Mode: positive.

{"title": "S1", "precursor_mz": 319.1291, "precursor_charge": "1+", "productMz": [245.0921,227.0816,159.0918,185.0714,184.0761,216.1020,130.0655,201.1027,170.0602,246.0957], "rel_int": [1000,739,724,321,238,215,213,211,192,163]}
Assigned ions: 245.0921 C13H13N2O3+, 227.0816 C13H11N2O2+, 185.0714 C11H9N2O+, 159.0918 C10H11N2+. Likely formula C16H18N2O5 ([M+H]+, ion C16H19N2O5+). Likely class: Carboxylic acids and derivatives. Eluted at 212 s.
Chance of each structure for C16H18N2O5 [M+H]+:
- CCOC(=O)C(Cc1c[nH]c2ccccc12)NC(=O)CC(=O)O (in silico) (0.19)
- other (0.81)

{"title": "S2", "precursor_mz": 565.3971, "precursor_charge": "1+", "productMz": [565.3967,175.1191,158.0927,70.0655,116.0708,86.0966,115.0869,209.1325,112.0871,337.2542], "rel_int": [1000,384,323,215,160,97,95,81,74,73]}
Assigned ions: 175.1191 C6H15N4O2+, 158.0927 C6H12N3O2+. [M+H]+ of C30H52N4O6. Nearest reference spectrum Arg-CA, CC(CCC(=O)NC(CCCN=C(N)N)C(=O)O)C1CCC2C3C(O)CC4CC(O)CCC4(C)C3CC(O)C12C; the fit is partial, so an isomer is as likely. Eluted at 212 s.

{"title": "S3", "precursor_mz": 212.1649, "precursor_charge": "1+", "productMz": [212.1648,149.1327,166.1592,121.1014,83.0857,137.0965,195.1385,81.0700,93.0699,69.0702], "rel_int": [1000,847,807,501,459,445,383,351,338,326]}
Composition C12H22NO2+; not identified further. Eluted at 213 s.

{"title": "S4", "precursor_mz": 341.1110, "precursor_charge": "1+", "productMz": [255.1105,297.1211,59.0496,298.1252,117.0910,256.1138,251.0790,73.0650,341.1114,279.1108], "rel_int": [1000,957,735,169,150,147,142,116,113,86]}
Likely formula C16H18N2O5 ([M+Na]+, ion C16H18N2NaO5+). Likely class: Carboxylic acids and derivatives. This ion alone may not settle the call. Eluted at 214 s.

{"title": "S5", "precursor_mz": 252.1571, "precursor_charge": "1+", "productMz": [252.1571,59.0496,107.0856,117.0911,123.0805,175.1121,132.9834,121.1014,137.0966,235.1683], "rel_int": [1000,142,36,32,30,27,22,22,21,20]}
Composition C12H23NNaO3+; not identified further. This ion alone may not settle the call. Eluted at 214 s.

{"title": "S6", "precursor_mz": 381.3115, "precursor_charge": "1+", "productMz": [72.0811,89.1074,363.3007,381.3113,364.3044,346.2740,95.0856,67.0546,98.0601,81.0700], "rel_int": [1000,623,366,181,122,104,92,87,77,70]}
Fragment formulas: 363.3007 C22H39N2O2+, 346.2740 C22H36NO2+, 95.0856 C7H11+, 89.1074 C4H13N2+, 72.0811 C4H10N+, 67.0546 C5H7+. Likely formula C22H40N2O3 ([M+H]+, ion C22H41N2O3+). Eluted at 215 s.
Chance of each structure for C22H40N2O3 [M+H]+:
- CCCCCC(O)C=CC1CCC(=O)C1CCCCC(=O)NCCCCN (in silico) (0.11)
- other (0.89)

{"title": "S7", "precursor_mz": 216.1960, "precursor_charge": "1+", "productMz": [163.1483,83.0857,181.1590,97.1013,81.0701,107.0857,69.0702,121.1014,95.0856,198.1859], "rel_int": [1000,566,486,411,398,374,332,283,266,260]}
Fragment formulas: 163.1483 C12H19+, 83.0857 C6H11+. Composition C12H26NO2+; not identified further. Likely class: Fatty Acyls. Eluted at 216 s.

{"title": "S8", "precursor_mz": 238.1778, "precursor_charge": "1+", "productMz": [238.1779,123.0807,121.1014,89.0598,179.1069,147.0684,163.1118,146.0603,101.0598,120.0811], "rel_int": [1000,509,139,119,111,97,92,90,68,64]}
Composition C12H25NNaO2+; not identified further. This ion alone may not settle the call. Eluted at 216 s.

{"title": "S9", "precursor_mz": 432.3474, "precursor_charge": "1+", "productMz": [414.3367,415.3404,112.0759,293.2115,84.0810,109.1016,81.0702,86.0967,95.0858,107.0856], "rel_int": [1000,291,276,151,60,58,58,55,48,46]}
Fragment formulas: 414.3367 C27H44NO2+, 112.0759 C6H10NO+. Likely formula C27H45NO3 ([M+H]+, ion C27H46NO3+). Likely class: Steroids and steroid derivatives. Eluted at 218 s.
Chance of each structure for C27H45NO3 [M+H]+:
- Peimine, CC1CCC2N(C1)CC1C3CC4C(CC(O)C5CC(O)CCC54C)C3CCC1C2(C)O (0.31)
- CC1CCC2C(C)C3CCC4(O)C(CC5C4CC(O)C4CC(O)CCC45C)C3CN2C1 (0.08)
- CC1CCC2C(C)C3CC(O)C4C(CC5C4CC(O)C4CC(O)CCC45C)C3CN2C1 (0.07)
- other (0.54)

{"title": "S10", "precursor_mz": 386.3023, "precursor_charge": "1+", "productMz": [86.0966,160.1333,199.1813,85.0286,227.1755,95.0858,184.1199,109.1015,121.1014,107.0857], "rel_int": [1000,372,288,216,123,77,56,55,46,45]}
Fragment formulas: 199.1813 C11H23N2O+, 160.1333 C8H18NO2+, 86.0966 C5H12N+, 85.0286 C4H5O2+. Likely formula C20H39N3O4 ([M+H]+, ion C20H40N3O4+). Likely class: Polypeptides. Eluted at 218 s.

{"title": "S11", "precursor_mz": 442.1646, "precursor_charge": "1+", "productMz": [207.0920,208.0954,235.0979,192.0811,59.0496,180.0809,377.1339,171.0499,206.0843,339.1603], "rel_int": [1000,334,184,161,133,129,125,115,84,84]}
No confident match or formula. Eluted at 219 s.

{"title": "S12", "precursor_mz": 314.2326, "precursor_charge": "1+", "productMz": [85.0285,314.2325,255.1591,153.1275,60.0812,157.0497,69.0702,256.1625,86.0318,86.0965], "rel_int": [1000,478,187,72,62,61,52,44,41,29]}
Fragment formulas: 255.1591 C14H23O4+, 153.1275 C10H17O+, 85.0285 C4H5O2+, 60.0812 C3H10N+. Lipid: CAR 10:1 (C17H31NO4, [M+H]+). Eluted at 220 s.

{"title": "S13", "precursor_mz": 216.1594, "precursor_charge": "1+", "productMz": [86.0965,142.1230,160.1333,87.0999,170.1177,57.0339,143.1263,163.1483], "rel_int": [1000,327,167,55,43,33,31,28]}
Assigned ions: 142.1230 C8H16NO+, 86.0965 C5H12N+. Likely formula C11H21NO3 ([M+H]+, ion C11H22NO3+). Likely class: Carboxylic acids and derivatives. Eluted at 220 s.
Chance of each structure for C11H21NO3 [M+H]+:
- ethyl 4-methyl-2-(propanoylamino)pentanoate, CCOC(=O)C(CC(C)C)NC(=O)CC (0.11)
- other (0.89)

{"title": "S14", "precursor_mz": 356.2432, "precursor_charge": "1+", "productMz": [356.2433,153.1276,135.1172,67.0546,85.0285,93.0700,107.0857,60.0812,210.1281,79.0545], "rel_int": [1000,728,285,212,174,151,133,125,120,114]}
Fragment formulas: 153.1276 C10H17O+, 135.1172 C10H15+. Likely formula C19H33NO5 ([M+H]+, ion C19H34NO5+). Eluted at 221 s.

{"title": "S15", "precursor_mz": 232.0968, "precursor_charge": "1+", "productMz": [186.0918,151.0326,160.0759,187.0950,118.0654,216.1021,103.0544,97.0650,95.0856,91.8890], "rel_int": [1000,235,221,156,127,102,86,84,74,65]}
Main product ions: 186.0918 C12H12NO+, 160.0759 C10H10NO+, 118.0654 C8H8N+, 103.0544 C8H7+. Composition C13H14NO3+; not identified further. Eluted at 221 s.
Chance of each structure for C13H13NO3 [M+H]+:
- 2-(but-3-ynoylamino)-3-phenylpropanoic acid, C#CCC(=O)NC(Cc1ccccc1)C(=O)O (0.08)
- 5-(1H-indol-3-yl)-2-oxopentanoic acid, O=C(O)C(=O)CCCc1c[nH]c2ccccc12 (0.03)
- other (0.89)

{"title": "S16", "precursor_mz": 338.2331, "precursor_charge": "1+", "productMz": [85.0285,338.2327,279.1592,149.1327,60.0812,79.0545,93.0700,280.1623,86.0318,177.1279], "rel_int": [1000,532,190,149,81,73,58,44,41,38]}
Main product ions: 279.1592 C16H23O4+, 85.0285 C4H5O2+. Level 3: CAR 12:3 | C19H31NO4 | [M+H]+. Eluted at 223 s.

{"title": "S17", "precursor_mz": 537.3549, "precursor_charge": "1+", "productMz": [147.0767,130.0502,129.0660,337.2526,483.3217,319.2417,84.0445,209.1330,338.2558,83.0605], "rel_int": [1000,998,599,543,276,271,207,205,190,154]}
Peaks explained: 147.0767 C5H11N2O3+, 130.0502 C5H8NO3+. Tentative: Gln-CA (C29H48N2O7, [M+H]+), CC(CCC(=O)NC(CCC(N)=O)C(=O)O)C1CCC2C3C(O)CC4CC(O)CCC4(C)C3CC(O)C12C, or a close isomer. The spectrum does not separate it from Gln-aMCA (CC(CCC(=O)NC(CCC(N)=O)C(=O)O)C1CCC2C3C(O)C(O)C4CC(O)CCC4(C)C3CCC12C). Eluted at 225 s.

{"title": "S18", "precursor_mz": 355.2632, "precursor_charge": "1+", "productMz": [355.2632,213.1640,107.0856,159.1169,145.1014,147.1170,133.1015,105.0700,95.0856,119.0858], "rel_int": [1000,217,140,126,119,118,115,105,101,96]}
Fragment formulas: 213.1640 C16H21+, 107.0856 C8H11+. Composition C24H35O2+; not identified further. Likely class: Steroids and steroid derivatives. May be an in-source fragment. Eluted at 225 s.

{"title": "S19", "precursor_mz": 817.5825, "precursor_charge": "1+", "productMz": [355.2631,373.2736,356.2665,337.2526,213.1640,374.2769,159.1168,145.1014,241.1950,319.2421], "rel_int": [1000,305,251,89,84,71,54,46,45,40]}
Assigned ions: 373.2736 C24H37O3+, 355.2631 C24H35O2+. Composition C48H81O10+; not identified further. Likely class: Steroids and steroid derivatives. Eluted at 226 s.
Chance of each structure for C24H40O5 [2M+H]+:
- Muricholic acid, CC(CCC(=O)O)C1CCC2C3C(O)C(O)C4CC(O)CCC4(C)C3CCC12C (0.30)
- other (0.70)

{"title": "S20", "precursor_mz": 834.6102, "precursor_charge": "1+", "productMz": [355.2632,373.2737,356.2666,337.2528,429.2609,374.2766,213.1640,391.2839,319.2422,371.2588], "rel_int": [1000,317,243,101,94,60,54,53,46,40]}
Composition C48H84NO10+; not identified further. Eluted at 227 s.
